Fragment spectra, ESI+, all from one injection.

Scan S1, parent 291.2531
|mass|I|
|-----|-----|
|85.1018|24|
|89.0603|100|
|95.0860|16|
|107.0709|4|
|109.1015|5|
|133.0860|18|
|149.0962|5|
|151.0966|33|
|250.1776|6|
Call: Likely formula C16H34O4 ([M+H]+, ion C16H35O4+). Class: Organooxygen compounds. RT 623 s.
Ranked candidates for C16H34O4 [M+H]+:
0.30 2-[2-(2-decoxyethoxy)ethoxy]ethanol, CCCCCCCCCCOCCOCCOCCO
0.16 2-[2-[2-(8-methylnonoxy)ethoxy]ethoxy]ethanol, CC(C)CCCCCCCOCCOCCOCCO
0.06 2-[2-[2-(7-methylnonoxy)ethoxy]ethoxy]ethanol, CCC(C)CCCCCCOCCOCCOCCO
0.06 2-[2-[2-(3-methylnonoxy)ethoxy]ethoxy]ethanol, CCCCCCC(C)CCOCCOCCOCCO
0.42 none of these
Assigned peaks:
85.1018 C6H13+
95.0860 C7H11+
107.0709 C4H11O3+
109.1015 C8H13+
151.0966 C6H15O4+

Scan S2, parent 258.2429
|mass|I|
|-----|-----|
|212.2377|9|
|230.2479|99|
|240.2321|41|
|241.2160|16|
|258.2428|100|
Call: Composition C15H32NO2+; not identified further. RT 623 s.
Assigned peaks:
212.2377 C14H30N+ (loss of CH2O2)
230.2479 C14H32NO+ (loss of CO)
240.2321 C15H30NO+ (loss of H2O)
241.2160 C15H29O2+ (loss of NH3)
258.2428 C15H32NO2+ (precursor)

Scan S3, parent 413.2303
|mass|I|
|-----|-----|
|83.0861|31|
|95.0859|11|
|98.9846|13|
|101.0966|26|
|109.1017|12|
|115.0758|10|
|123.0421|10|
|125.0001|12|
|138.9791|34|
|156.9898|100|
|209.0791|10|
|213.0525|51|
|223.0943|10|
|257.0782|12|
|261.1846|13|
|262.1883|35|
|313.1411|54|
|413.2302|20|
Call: Likely formula C18H37O8P ([M+H]+, ion C18H38O8P+). RT 625 s.
Ranked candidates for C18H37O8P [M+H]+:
0.17 CCCCOCCOP(=O)(OCCOCCCC)OCC(=O)OCCCC (in silico)
0.83 none of these
Assigned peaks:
83.0861 C6H11+
95.0859 C7H11+
98.9846 H4O4P+
101.0966 C6H13O+
109.1017 C8H13+
115.0758 C6H11O2+
125.0001 C2H6O4P+
138.9791 C2H4O5P+
156.9898 C2H6O6P+
213.0525 C6H14O6P+
313.1411 C12H26O7P+
413.2302 C18H38O8P+ (precursor)

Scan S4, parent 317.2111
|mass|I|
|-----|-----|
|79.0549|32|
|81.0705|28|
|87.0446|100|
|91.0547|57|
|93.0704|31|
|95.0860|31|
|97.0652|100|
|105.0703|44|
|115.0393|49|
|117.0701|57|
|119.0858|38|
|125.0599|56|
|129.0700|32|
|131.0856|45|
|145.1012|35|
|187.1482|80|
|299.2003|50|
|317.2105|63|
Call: Composition C20H29O3+; not identified further. RT 626 s.
Assigned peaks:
79.0549 C6H7+
81.0705 C6H9+
87.0446 C4H7O2+
91.0547 C7H7+
93.0704 C7H9+
95.0860 C7H11+
97.0652 C6H9O+
105.0703 C8H9+
115.0393 C5H7O3+
117.0701 C9H9+
119.0858 C9H11+
125.0599 C7H9O2+
129.0700 C10H9+
131.0856 C10H11+
145.1012 C11H13+
187.1482 C14H19+
317.2105 C20H29O3+ (precursor)

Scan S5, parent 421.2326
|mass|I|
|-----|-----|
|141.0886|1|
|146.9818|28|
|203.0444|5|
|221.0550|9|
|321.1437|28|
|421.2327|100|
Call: Likely formula C18H39O7P ([M+Na]+, ion C18H39NaO7P+). Class: Organic phosphoric acids and derivatives. RT 627 s.
Ranked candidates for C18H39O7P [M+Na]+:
0.17 Tri(butoxyethyl)phosphate, CCCCOCCOP(=O)(OCCOCCCC)OCCOCCCC
0.83 none of these
Assigned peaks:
141.0886 C6H14NaO2+
146.9818 C2H5NaO4P+
203.0444 C6H13NaO4P+
221.0550 C6H15NaO5P+
321.1437 C12H27NaO6P+
421.2327 C18H39NaO7P+ (precursor)

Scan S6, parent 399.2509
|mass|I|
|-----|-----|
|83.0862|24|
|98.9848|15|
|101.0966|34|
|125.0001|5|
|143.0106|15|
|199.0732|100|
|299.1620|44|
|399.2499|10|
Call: Tri(butoxyethyl)phosphate, C18H39O7P, [M+H]+, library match (level 2). SMILES CCCCOCCOP(=O)(OCCOCCCC)OCCOCCCC. (Organic phosphoric acids and derivatives). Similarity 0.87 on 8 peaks. RT 631 s.
Assigned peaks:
83.0862 C6H11+
98.9848 H4O4P+
101.0966 C6H13O+ from *CCOCCCC
125.0001 C2H6O4P+
143.0106 C2H8O5P+
199.0732 C6H16O5P+
299.1620 C12H28O6P+ from *OP(=O)(OCCOCCCC)OCCOCCCC
399.2499 C18H40O7P+ (precursor)

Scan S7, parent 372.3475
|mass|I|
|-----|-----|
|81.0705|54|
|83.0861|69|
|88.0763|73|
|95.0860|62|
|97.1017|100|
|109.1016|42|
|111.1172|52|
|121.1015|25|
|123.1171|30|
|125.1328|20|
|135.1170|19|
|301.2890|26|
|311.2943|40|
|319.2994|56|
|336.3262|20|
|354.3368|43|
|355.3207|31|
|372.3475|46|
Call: Composition C22H46NO3+; not identified further. RT 631 s.
Assigned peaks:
81.0705 C6H9+
83.0861 C6H11+
88.0763 C4H10NO+
95.0860 C7H11+
97.1017 C7H13+
109.1016 C8H13+
111.1172 C8H15+
121.1015 C9H13+
123.1171 C9H15+
125.1328 C9H17+
135.1170 C10H15+
301.2890 C22H37+ (loss of H9NO3)
319.2994 C22H39O+ (loss of 2 H2O + NH3)
336.3262 C22H42NO+ (loss of 2 H2O)
354.3368 C22H44NO2+ (loss of H2O)
355.3207 C22H43O3+ (loss of NH3)
372.3475 C22H46NO3+ (precursor)

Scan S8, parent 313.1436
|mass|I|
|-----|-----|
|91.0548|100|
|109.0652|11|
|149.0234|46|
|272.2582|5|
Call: Benzyl butyl phthalate, CCCCOC(=O)c1ccccc1C(=O)OCc1ccccc1 or a close isomer (C19H20O4, [M+H]+). Class: Benzene and substituted derivatives. RT 631 s.
Ranked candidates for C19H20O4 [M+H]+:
0.90 Benzyl butyl phthalate, CCCCOC(=O)c1ccccc1C(=O)OCc1ccccc1
0.10 none of these
Assigned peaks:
91.0548 C7H7+
109.0652 C7H9O+
149.0234 C8H5O3+

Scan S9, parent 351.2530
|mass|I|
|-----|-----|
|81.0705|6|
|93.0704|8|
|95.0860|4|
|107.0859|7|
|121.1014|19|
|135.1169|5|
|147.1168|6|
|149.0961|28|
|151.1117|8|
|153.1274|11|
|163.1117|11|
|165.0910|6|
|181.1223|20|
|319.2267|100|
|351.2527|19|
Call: Likely formula C21H34O4 ([M+H]+, ion C21H35O4+). RT 636 s.
Assigned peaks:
81.0705 C6H9+
93.0704 C7H9+
95.0860 C7H11+
107.0859 C8H11+
121.1014 C9H13+
135.1169 C10H15+
147.1168 C11H15+
149.0961 C10H13O+
151.1117 C10H15O+
153.1274 C10H17O+
163.1117 C11H15O+
165.0910 C10H13O2+
181.1223 C11H17O2+
319.2267 C20H31O3+ (loss of CH4O)
351.2527 C21H35O4+ (precursor)

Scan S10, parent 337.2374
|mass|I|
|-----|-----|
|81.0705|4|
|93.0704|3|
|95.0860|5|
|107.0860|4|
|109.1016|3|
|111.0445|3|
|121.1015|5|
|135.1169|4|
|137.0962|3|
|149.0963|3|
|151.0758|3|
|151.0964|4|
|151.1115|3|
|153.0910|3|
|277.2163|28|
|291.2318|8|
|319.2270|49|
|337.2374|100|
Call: Composition C20H33O4+; not identified further. RT 638 s.
Assigned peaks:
81.0705 C6H9+
93.0704 C7H9+
95.0860 C7H11+
107.0860 C8H11+
109.1016 C8H13+
111.0445 C6H7O2+
121.1015 C9H13+
135.1169 C10H15+
137.0962 C9H13O+
149.0963 C10H13O+
151.0758 C9H11O2+
151.0964 C6H15O4+
151.1115 C10H15O+
153.0910 C9H13O2+
277.2163 C18H29O2+ (loss of C2H4O2)
291.2318 C19H31O2+ (loss of CH2O2)
319.2270 C20H31O3+ (loss of H2O)
337.2374 C20H33O4+ (precursor)

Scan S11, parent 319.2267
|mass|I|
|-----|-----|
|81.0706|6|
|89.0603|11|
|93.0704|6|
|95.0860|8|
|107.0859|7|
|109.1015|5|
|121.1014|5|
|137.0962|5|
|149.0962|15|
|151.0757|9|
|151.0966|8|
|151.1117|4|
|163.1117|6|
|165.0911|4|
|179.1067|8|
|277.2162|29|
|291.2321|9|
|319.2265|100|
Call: Composition C20H31O3+; not identified further. RT 639 s.
Assigned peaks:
81.0706 C6H9+
93.0704 C7H9+
95.0860 C7H11+
107.0859 C8H11+
109.1015 C8H13+
121.1014 C9H13+
137.0962 C9H13O+
149.0962 C10H13O+
151.0757 C9H11O2+
151.1117 C10H15O+
163.1117 C11H15O+
165.0911 C10H13O2+
179.1067 C11H15O2+
277.2162 C18H29O2+ (loss of C2H2O)
291.2321 C19H31O2+ (loss of CO)
319.2265 C20H31O3+ (precursor)

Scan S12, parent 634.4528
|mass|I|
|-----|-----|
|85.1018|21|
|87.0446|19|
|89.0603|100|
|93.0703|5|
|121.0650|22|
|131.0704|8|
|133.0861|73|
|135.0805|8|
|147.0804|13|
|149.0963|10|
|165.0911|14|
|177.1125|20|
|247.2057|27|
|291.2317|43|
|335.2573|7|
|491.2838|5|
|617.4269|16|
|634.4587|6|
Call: C33H60O10, seen as [M+NH4]+. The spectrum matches Nonoxynol-9, O(CCO)CCOCCOCCOCCOCCOCCOCCOCCOc1ccc(CCCCCCCCC)cc1 (MSI level 2). Regioisomers cannot be ruled out by MS2. Compound class: Phenol ethers. RT 640 s.
Assigned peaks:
85.1018 C6H13+ from *CCCCCC
87.0446 C4H7O2+
89.0603 C4H9O2+ from *CCOCCO
93.0703 C7H9+
121.0650 C8H9O+
131.0704 C6H11O3+
133.0861 C6H13O3+ from *CCOCCOCCO
135.0805 C9H11O+
147.0804 C10H11O+
149.0963 C10H13O+
165.0911 C10H13O2+
177.1125 C8H17O4+ from *CCOCCOCCOCCO
247.2057 C17H27O+ from *CCOc1ccc(CCCCCCCCC)cc1
617.4269 C33H61O10+ (loss of NH3)
634.4587 C33H64NO10+ (precursor)

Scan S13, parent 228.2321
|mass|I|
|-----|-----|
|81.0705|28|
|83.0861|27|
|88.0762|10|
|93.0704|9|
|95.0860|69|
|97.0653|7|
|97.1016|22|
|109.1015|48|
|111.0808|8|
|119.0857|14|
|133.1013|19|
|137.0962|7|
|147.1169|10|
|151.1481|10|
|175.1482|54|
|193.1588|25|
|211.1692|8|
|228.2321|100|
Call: Likely formula C14H29NO ([M+H]+, ion C14H30NO+). RT 644 s.
Ranked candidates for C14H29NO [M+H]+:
0.27 2-aminotetradec-3-en-1-ol, CCCCCCCCCCC=CC(N)CO
0.73 none of these
Assigned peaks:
81.0705 C6H9+
83.0861 C6H11+
88.0762 C4H10NO+
93.0704 C7H9+
95.0860 C7H11+
97.0653 C6H9O+
97.1016 C7H13+
109.1015 C8H13+
111.0808 C7H11O+
151.1481 C11H19+ (loss of C3H11NO)
228.2321 C14H30NO+ (precursor)

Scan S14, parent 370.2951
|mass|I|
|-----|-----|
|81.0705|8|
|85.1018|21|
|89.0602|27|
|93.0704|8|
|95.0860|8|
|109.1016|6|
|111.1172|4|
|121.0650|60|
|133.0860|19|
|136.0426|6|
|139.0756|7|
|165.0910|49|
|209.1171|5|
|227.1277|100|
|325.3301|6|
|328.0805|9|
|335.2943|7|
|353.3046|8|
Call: Likely formula C21H36O4 ([M+NH4]+, ion C21H40NO4+). Class: Phenol ethers. RT 644 s.
Ranked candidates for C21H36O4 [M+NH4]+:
0.29 CCCCCCC(C)(C)c1ccc(OCCOCCOCCO)cc1
0.71 none of these
Assigned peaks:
81.0705 C6H9+
85.1018 C6H13+
93.0704 C7H9+
95.0860 C7H11+
109.1016 C8H13+
111.1172 C8H15+
121.0650 C8H9O+
139.0756 C8H11O2+
165.0910 C10H13O2+
227.1277 C12H19O4+

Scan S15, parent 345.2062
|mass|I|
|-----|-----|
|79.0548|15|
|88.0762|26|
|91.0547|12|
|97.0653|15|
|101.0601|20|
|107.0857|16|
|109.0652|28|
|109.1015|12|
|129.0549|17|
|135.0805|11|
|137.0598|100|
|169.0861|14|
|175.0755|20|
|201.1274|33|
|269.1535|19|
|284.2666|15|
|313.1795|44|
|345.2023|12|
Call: Composition C21H29O4+; not identified further. RT 646 s.
Assigned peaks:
79.0548 C6H7+
91.0547 C7H7+
97.0653 C6H9O+
101.0601 C5H9O2+
107.0857 C8H11+
109.0652 C7H9O+
109.1015 C8H13+
129.0549 C6H9O3+
135.0805 C9H11O+
137.0598 C8H9O2+
169.0861 C9H13O3+
175.0755 C11H11O2+
201.1274 C14H17O+
269.1535 C18H21O2+ (loss of C3H8O2)

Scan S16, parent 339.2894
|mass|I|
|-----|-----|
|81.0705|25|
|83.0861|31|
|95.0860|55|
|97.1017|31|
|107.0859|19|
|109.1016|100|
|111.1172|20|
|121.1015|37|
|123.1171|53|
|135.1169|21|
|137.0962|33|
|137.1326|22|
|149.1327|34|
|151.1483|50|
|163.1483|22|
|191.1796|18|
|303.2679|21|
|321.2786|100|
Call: Composition C21H39O3+; not identified further. RT 647 s.
Assigned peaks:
81.0705 C6H9+
83.0861 C6H11+
95.0860 C7H11+
97.1017 C7H13+
107.0859 C8H11+
109.1016 C8H13+
111.1172 C8H15+
121.1015 C9H13+
123.1171 C9H15+
135.1169 C10H15+
137.0962 C9H13O+
137.1326 C10H17+
149.1327 C11H17+
151.1483 C11H19+
163.1483 C12H19+
191.1796 C14H23+

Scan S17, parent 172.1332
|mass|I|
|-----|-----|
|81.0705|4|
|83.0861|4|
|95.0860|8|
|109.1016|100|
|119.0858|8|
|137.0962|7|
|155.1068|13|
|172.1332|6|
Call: Likely formula C9H14O2 ([M+NH4]+, ion C9H18NO2+). RT 648 s.
Assigned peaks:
81.0705 C6H9+ (loss of C3H9NO2)
83.0861 C6H11+ (loss of C3H7NO2)
95.0860 C7H11+ (loss of C2H7NO2)
109.1016 C8H13+ (loss of CH5NO2)
119.0858 C9H11+ (loss of 2 H2O + NH3)
137.0962 C9H13O+ (loss of H2O + NH3)
155.1068 C9H15O2+ (loss of NH3)
172.1332 C9H18NO2+ (precursor)

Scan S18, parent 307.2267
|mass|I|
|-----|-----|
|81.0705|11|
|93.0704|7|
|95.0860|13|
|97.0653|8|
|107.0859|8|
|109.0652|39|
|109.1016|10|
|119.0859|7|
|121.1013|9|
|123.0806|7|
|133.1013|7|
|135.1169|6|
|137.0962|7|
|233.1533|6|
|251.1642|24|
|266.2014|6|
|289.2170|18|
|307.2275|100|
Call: Composition C19H31O3+; not identified further. RT 649 s.
Assigned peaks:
81.0705 C6H9+
93.0704 C7H9+
95.0860 C7H11+
97.0653 C6H9O+
107.0859 C8H11+
109.0652 C7H9O+
109.1016 C8H13+
119.0859 C9H11+
121.1013 C9H13+
123.0806 C8H11O+
133.1013 C10H13+
135.1169 C10H15+
137.0962 C9H13O+
233.1533 C15H21O2+ (loss of C4H10O)
251.1642 C15H23O3+ (loss of C4H8)
289.2170 C19H29O2+ (loss of H2O)
307.2275 C19H31O3+ (precursor)

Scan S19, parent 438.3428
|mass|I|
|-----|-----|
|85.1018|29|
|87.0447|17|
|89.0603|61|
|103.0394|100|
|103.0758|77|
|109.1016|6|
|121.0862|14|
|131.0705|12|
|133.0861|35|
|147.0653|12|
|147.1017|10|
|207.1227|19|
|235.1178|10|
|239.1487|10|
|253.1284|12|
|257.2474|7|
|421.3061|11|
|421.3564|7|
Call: Likely formula C22H44O7 ([M+NH4]+, ion C22H48NO7+). RT 650 s.
Ranked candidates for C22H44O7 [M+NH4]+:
0.30 3,6,9,12,15-Pentaoxaheptacosanoicacid, CCCCCCCCCCCCOCCOCCOCCOCCOCC(=O)O
0.03 CCCCCCCCCCCCOC(=O)COCCOCCOCCOCCO (in silico)
0.67 none of these
Assigned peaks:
85.1018 C6H13+
87.0447 C4H7O2+
89.0603 C4H9O2+
103.0394 C4H7O3+
103.0758 C5H11O2+
109.1016 C8H13+
121.0862 C5H13O3+
131.0705 C6H11O3+
133.0861 C6H13O3+
147.0653 C6H11O4+
147.1017 C7H15O3+
207.1227 C9H19O5+
235.1178 C10H19O6+
239.1487 C10H23O6+
253.1284 C10H21O7+
257.2474 C16H33O2+

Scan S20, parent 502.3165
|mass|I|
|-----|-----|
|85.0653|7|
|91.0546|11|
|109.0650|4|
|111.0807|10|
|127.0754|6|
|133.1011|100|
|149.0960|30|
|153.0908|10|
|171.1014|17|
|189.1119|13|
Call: C29H40O6, [M+NH4]+: CCCc1ccc(C2OC(C(O)CO)C3OC(c4ccc(CCC)cc4)OC(CCC)C3O2)cc1 or an isomer (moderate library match). Belongs to Benzene and substituted derivatives. RT 651 s.
Assigned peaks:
85.0653 C5H9O+
91.0546 C7H7+
109.0650 C7H9O+
133.1011 C10H13+
149.0960 C10H13O+
153.0908 C9H13O2+
171.1014 C9H15O3+
189.1119 C9H17O4+

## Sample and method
Organism or sample type: Pseudo-nitzschia antarctica
Acquired on: Q Exactive
Preparation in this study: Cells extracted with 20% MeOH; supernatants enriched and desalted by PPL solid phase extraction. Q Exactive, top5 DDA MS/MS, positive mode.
Extract: 20% methanol
Method: Q Exactive, positive mode, top5 DDA
Material: cell extract
Project: Pseudonitzschia Cell Extracts 191228
